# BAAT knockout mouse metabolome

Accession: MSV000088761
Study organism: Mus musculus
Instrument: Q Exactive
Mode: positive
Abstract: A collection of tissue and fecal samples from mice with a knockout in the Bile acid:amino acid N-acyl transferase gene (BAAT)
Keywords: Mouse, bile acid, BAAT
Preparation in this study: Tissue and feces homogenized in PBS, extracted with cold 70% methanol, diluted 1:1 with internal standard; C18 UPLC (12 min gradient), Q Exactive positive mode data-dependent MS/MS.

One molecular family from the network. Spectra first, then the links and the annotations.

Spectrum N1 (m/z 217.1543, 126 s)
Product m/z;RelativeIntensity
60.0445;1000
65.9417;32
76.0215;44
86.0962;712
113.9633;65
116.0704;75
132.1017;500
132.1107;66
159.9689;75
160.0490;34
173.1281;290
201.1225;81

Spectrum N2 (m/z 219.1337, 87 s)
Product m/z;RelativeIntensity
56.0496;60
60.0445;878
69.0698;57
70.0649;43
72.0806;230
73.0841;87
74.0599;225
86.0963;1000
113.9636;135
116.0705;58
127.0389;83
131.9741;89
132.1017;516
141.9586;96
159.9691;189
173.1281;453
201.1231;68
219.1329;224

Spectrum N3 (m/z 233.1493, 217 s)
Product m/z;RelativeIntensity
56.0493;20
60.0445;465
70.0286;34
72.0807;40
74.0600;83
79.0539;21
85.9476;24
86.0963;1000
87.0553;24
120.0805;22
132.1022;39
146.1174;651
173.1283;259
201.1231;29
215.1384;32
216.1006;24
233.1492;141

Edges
N2 = N1 +O -CH2 (1.9794)
N3 = N2 +CH2 (14.0156)

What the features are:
N2: Tentative: Serylleucine (C9H18N2O4, [M+H]+), CC(C)CC(NC(=O)C(N)CO)C(=O)O, or a close isomer. The spectrum does not separate it from Ser-Ile (CCC(C)C(NC(=O)C(N)CO)C(=O)O). Class: Carboxylic acids and derivatives.
N1: Peaks explained: 173.1281 C8H17N2O2+, 132.1017 C6H14NO2+, 86.0962 C5H12N+, 60.0445 C2H6NO+. C10H21N2O3+; most likely C10H20N2O3 as [M+H]+. No structure assigned. Class: Carboxylic acids and derivatives.
N3: Main product ions: 146.1174 C7H16NO2+, 86.0963 C5H12N+, 60.0445 C2H6NO+. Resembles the [M+H]+ spectrum of Ser-Ile (CCC(C)C(NC(=O)C(N)CO)C(=O)O, m/z 219.1339); the precursor differs by +CH2. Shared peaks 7, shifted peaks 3. Ion C10H21N2O4+, neutral C10H20N2O4. Most simply one more CH2 (methylated form or homolog), position undetermined. The link is tentative.
